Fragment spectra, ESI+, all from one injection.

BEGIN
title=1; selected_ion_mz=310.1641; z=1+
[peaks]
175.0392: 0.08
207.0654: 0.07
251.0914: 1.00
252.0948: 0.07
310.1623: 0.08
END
C16H24NO5, seen as [M]+; assigned to Sinapine, COc1cc(C=CC(=O)OCC[N+](C)(C)C)cc(OC)c1O. Estimated probability 0.95. Retention 2.4 min.
Structure candidates for C16H24NO5 [M]+, most likely first: 95% Sinapine, COc1cc(C=CC(=O)OCC[N+](C)(C)C)cc(OC)c1O | 5% other
Fragment ions: 310.1623: C16H24NO5+ (precursor) | 251.0914: C13H15O5+ (*CCOC(=O)C=Cc1cc(OC)c(O)c(OC)c1) | 207.0654: C11H11O4+ (*C(=O)C=Cc1cc(OC)c(O)c(OC)c1)

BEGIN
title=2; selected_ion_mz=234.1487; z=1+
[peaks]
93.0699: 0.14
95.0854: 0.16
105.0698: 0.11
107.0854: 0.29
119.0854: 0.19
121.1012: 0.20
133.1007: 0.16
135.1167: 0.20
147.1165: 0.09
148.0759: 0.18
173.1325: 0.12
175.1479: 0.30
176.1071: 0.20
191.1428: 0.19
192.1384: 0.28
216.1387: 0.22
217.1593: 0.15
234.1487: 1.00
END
Ion formula probably C14H20NO2+. Estimated probability 0.82. Retention 2.6 min.
Fragment ions: 234.1487: C14H20NO2+ (precursor) | 216.1387: C14H18NO+ (loss of H2O) | 192.1384: C12H18NO+ (loss of C2H2O) | 191.1428: C13H19O+ (loss of HNCO) | 176.1071: C11H14NO+ (loss of C3H6O) | 175.1479: C13H19+ (loss of CHNO2) | 173.1325: C13H17+ (loss of CH3NO2) | 148.0759: C9H10NO+ (loss of C5H10O) | 147.1165: C11H15+ (loss of C3H5NO2) | 135.1167: C10H15+ (loss of C4H5NO2) | 133.1007: C10H13+ (loss of C4H7NO2) | 121.1012: C9H13+ (loss of C5H7NO2) | 119.0854: C9H11+ (loss of C5H9NO2) | 107.0854: C8H11+ (loss of C6H9NO2) | 105.0698: C8H9+ (loss of C6H11NO2) | 95.0854: C7H11+ (loss of C7H9NO2) | 93.0699: C7H9+ (loss of C7H11NO2)

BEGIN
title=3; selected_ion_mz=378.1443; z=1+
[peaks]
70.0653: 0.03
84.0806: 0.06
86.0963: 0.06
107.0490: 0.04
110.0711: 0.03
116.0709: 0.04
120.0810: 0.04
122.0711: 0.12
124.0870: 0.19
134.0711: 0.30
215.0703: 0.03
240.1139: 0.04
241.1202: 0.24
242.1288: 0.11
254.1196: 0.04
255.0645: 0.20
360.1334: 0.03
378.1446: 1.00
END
Ion C21H20N3O4+; neutral C21H19N3O4, RDBE 14; structure open. Retention 2.6 min.
Fragment ions: 378.1446: C21H20N3O4+ (precursor) | 360.1334: C21H18N3O3+ (loss of H2O) | 255.0645: C15H11O4+ (loss of C6H9N3) | 242.1288: C14H16N3O+ (loss of C7H4O3) | 241.1202: C14H15N3O+• | 240.1139: C14H14N3O+ (loss of C7H6O3) | 215.0703: C13H11O3+ (loss of C8H9N3O) | 134.0711: C7H8N3+ | 124.0870: C6H10N3+ | 122.0711: C6H8N3+ | 120.0810: C8H10N+ | 116.0709: C5H10NO2+ | 110.0711: C5H8N3+ | 107.0490: C7H7O+ | 86.0963: C5H12N+ | 84.0806: C5H10N+ | 70.0653: C4H8N+

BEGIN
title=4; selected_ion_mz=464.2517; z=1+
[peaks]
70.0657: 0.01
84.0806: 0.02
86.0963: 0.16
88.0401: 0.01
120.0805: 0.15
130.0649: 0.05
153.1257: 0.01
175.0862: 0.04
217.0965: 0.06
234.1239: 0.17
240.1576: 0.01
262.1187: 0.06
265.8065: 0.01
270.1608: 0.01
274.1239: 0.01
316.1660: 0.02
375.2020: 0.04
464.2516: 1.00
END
C25H35N3NaO4+; most likely C25H35N3O4 as [M+Na]+. No structure assigned. Class: Phenols. This ion alone may not settle the call. Estimated probability 0.91. Retention 2.8 min.
Fragment ions: 464.2516: C25H35N3NaO4+ (precursor) | 270.1608: C16H20N3O+ (loss of C9H15NaO3) | 262.1187: C13H16N3O3+ | 240.1576: C11H23NNaO3+ | 234.1239: C12H16N3O2+ | 217.0965: C12H13N2O2+ | 175.0862: C10H11N2O+ | 153.1257: C8H18NaO+ | 130.0649: C9H8N+ | 120.0805: C8H10N+ | 88.0401: C3H6NO2+ | 86.0963: C5H12N+ | 84.0806: C5H10N+ | 70.0657: C4H8N+

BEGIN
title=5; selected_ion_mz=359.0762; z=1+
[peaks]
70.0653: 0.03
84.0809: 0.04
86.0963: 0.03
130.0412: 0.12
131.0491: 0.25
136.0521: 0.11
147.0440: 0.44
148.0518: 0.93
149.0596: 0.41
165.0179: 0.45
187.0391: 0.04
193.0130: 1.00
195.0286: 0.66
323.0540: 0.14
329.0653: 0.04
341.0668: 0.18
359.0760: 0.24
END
C18H15O8+; most likely C18H14O8 as [M+H]+. No structure assigned. Estimated probability 1.00. Retention 3.1 min.
Structure candidates for C18H14O8 [M+H]+, most likely first: 6% O=c1ccc2cc3c(c(O)c2o1)OC(CO)C(c1ccc(O)c(O)c1)O3 (in silico) | 6% O=c1ccc2cc(O)c3c(c2o1)OC(CO)C(c1ccc(O)c(O)c1)O3 (in silico) | 88% other
Fragment ions: 359.0760: C18H15O8+ (precursor) | 341.0668: C18H13O7+ (loss of H2O) | 323.0540: C18H11O6+ (loss of 2 H2O) | 195.0286: C9H7O5+ (loss of C9H8O3) | 193.0130: C9H5O5+ (loss of C9H10O3) | 165.0179: C8H5O4+ (loss of C10H10O4) | 149.0596: C9H9O2+ | 148.0518: C9H8O2+• | 147.0440: C9H7O2+ | 136.0521: C8H8O2+• | 131.0491: C9H7O+ | 130.0412: C9H6O+•

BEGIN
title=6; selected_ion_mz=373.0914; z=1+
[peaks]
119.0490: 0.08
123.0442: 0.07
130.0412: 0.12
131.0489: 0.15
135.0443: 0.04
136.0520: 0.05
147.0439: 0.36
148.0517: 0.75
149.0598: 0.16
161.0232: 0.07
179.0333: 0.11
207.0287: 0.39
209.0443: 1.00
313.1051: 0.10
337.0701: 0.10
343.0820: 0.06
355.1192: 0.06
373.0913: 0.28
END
C19H17O8+; most likely C19H16O8 as [M+H]+. No structure assigned. Estimated probability 1.00. Retention 3.6 min.
Structure candidates for C19H16O8 [M+H]+, most likely first: 12% COc1c2c(cc3ccc(=O)oc13)OC(c1ccc(O)c(O)c1)C(CO)O2 | 6% COc1cc2ccc(=O)oc2c2c1OC(c1ccc(O)c(O)c1)C(CO)O2 (in silico) | 4% COc1cc2ccc(=O)oc2c2c1OC(CO)C(c1ccc(O)c(O)c1)O2 (in silico) | 78% other
Fragment ions: 373.0913: C19H17O8+ (precursor) | 343.0820: C18H15O7+ (loss of CH2O) | 337.0701: C19H13O6+ (loss of 2 H2O) | 209.0443: C10H9O5+ (loss of C9H8O3) | 207.0287: C10H7O5+ (loss of C9H10O3) | 179.0333: C9H7O4+ (loss of C10H10O4) | 161.0232: C9H5O3+ | 149.0598: C9H9O2+ | 148.0517: C9H8O2+• | 147.0439: C9H7O2+ | 135.0443: C8H7O2+ | 131.0489: C9H7O+ | 130.0412: C9H6O+• | 123.0442: C7H7O2+ | 119.0490: C8H7O+

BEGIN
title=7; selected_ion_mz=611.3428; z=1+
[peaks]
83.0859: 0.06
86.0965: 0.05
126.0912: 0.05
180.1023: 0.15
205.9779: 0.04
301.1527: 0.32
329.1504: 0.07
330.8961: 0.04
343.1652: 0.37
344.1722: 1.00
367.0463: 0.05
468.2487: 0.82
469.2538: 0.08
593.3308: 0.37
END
C33H47N4O7+; most likely C33H46N4O7 as [M+H]+. No structure assigned. Estimated probability 0.94. Retention 3.7 min.
Fragment ions: 593.3308: C33H45N4O6+ (loss of H2O) | 468.2487: C26H34N3O5+ (loss of C7H13NO2) | 344.1722: C19H24N2O4+• | 343.1652: C19H23N2O4+ | 329.1504: C18H21N2O4+ | 301.1527: C14H23NO6+• | 180.1023: C10H14NO2+ | 126.0912: C7H12NO+ | 86.0965: C5H12N+ | 83.0859: C6H11+

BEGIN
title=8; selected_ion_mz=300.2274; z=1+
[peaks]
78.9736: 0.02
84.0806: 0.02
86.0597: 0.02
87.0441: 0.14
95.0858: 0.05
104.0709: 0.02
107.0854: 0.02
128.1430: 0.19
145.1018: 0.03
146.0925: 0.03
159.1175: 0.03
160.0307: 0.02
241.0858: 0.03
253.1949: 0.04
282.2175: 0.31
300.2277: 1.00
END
Ion C15H30N3O3+; neutral C15H29N3O3, RDBE 3; structure open. Retention 4.1 min.
Fragment ions: 300.2277: C15H30N3O3+ (precursor) | 282.2175: C15H28N3O2+ (loss of H2O) | 159.1175: C12H15+ (loss of C3H15N3O3) | 146.0925: C5H12N3O2+ (loss of C10H18O) | 145.1018: C11H13+ (loss of C4H17N3O3) | 128.1430: C8H18N+ (loss of C7H12N2O3) | 107.0854: C8H11+ (loss of C7H19N3O3) | 104.0709: C4H10NO2+ (loss of C11H20N2O) | 95.0858: C7H11+ | 87.0441: C4H7O2+ | 86.0597: C4H8NO+ | 84.0806: C5H10N+

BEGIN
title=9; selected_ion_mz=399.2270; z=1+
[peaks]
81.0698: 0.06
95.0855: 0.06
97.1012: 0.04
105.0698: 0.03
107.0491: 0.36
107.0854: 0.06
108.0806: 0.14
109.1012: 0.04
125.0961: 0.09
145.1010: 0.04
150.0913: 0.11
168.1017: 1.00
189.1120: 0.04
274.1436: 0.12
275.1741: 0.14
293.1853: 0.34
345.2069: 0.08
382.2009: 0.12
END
C23H31N2O4+; most likely C23H30N2O4 as [M+H]+. No structure assigned. Estimated probability 0.81. Retention 4.3 min.
Fragment ions: 382.2009: C23H28NO4+ (loss of NH3) | 345.2069: C21H29O4+ (loss of C2H2N2) | 293.1853: C16H25N2O3+ (loss of C7H6O) | 275.1741: C16H23N2O2+ (loss of C7H8O2) | 274.1436: C16H20NO3+ (loss of C7H11NO) | 168.1017: C9H14NO2+ | 150.0913: C9H12NO+ | 125.0961: C8H13O+ | 108.0806: C7H10N+ | 107.0854: C8H11+ | 107.0491: C7H7O+ | 95.0855: C7H11+ | 81.0698: C6H9+

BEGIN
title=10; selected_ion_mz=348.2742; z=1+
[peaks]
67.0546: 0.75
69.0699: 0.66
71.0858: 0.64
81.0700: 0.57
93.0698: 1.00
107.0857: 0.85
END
The ion is C18H38NO5+. Estimated probability 0.95. Retention 4.4 min.
Fragment ions: 107.0857: C8H11+ | 93.0698: C7H9+ | 81.0700: C6H9+ | 71.0858: C5H11+ | 69.0699: C5H9+ | 67.0546: C5H7+

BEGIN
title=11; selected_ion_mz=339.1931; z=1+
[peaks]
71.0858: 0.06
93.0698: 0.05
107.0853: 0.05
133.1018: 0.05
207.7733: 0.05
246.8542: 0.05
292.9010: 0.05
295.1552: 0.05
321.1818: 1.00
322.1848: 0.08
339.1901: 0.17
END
C20H28NaO3+; most likely C20H28O3 as [M+Na]+. No structure assigned. Estimated probability 0.95. Retention 5.9 min.
Fragment ions: 339.1901: C20H28NaO3+ (precursor) | 321.1818: C20H26NaO2+ (loss of H2O) | 133.1018: C10H13+ | 107.0853: C8H11+ | 93.0698: C7H9+ | 71.0858: C5H11+

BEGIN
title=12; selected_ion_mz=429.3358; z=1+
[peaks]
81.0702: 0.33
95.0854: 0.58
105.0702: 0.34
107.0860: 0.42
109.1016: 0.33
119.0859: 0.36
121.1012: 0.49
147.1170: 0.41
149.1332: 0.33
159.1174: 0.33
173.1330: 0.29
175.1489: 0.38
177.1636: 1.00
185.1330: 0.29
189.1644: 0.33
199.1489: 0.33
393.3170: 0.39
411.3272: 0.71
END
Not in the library, but it fragments like 9-acetyl-17-hydroxy-10,14-dimethyl-20-oxahexacyclo[11.9.0.0<2,10>.0<4,9>.0<14, 19>.0<19,21>]docosane (CC(=O)C12CCCCC1CC1C3CC4OC45CC(O)CCC5(C)C3CCC12C) offset by +42.0470 = +C3H6. Likely C28H44O3, observed as [M+H]+. Treat the relationship as a lead only. Retention 6.1 min.
Fragment ions: 411.3272: C28H43O2+ (loss of H2O) | 199.1489: C15H19+ | 189.1644: C14H21+ | 185.1330: C14H17+ | 177.1636: C13H21+ | 175.1489: C13H19+ | 173.1330: C13H17+ | 159.1174: C12H15+ | 149.1332: C11H17+ | 147.1170: C11H15+ | 121.1012: C9H13+ | 119.0859: C9H11+ | 109.1016: C8H13+ | 107.0860: C8H11+ | 105.0702: C8H9+ | 95.0854: C7H11+ | 81.0702: C6H9+

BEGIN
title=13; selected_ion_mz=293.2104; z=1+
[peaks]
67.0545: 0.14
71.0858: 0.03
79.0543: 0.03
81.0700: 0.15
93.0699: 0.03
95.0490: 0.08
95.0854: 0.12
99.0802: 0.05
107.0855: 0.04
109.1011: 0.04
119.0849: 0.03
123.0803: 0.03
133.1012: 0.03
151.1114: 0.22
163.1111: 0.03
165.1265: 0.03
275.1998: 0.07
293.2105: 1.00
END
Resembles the [M+H-H2O]+ spectrum of FA 18:3;O (m/z 277.2162); the precursor differs by +O. That gives C18H29O3+. The scaffold is a hypothesis. Retention 6.8 min.
Fragment ions: 293.2105: C18H29O3+ (precursor) | 165.1265: C11H17O+ (loss of C7H12O2) | 163.1111: C11H15O+ (loss of C7H14O2) | 151.1114: C10H15O+ (loss of C8H14O2) | 133.1012: C10H13+ (loss of C8H16O3) | 123.0803: C8H11O+ (loss of C10H18O2) | 119.0849: C9H11+ (loss of C9H18O3) | 109.1011: C8H13+ (loss of C10H16O3) | 107.0855: C8H11+ (loss of C10H18O3) | 99.0802: C6H11O+ (loss of C12H18O2) | 95.0854: C7H11+ (loss of C11H18O3) | 95.0490: C6H7O+ (loss of C12H22O2) | 93.0699: C7H9+ | 81.0700: C6H9+ | 79.0543: C6H7+ | 67.0545: C5H7+

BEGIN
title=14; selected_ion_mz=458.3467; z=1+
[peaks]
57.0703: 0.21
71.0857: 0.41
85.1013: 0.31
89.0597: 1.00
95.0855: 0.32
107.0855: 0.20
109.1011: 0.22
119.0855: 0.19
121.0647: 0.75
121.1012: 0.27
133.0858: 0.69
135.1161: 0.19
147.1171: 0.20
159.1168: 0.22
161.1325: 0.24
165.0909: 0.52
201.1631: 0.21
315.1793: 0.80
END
The ion is C25H48NO6+. Estimated probability 0.99. Retention 6.9 min.
Fragment ions: 315.1793: C16H27O6+ (loss of C9H21N) | 201.1631: C15H21+ | 165.0909: C10H13O2+ | 161.1325: C12H17+ | 159.1168: C12H15+ | 147.1171: C11H15+ | 135.1161: C10H15+ | 121.1012: C9H13+ | 121.0647: C8H9O+ | 119.0855: C9H11+ | 109.1011: C8H13+ | 107.0855: C8H11+ | 95.0855: C7H11+ | 85.1013: C6H13+ | 71.0857: C5H11+ | 57.0703: C4H9+

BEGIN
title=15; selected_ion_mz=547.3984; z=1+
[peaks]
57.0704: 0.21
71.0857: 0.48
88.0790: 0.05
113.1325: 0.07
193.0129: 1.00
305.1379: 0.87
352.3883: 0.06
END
The ion is C33H55O6+. Estimated probability 1.00. Retention 10.2 min.
Fragment ions: 305.1379: C17H21O5+ | 193.0129: C9H5O5+ | 113.1325: C8H17+ | 71.0857: C5H11+ | 57.0704: C4H9+

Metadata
Species: Mus musculus
Acquired on: Q Exactive
Latitude and longitude as deposited: 42.06 N, 87.67 W
Method: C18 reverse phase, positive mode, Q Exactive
Time: surgery
Strain: C57BL/6N
Treatment: BBS (control)
Material: stool
Sleep: ad libitum
Extract: methanol-water (1:1)
Project: ONR Primary - Stool
Keywords: sleep, GNPS, ONR, Stool, Metabolomics
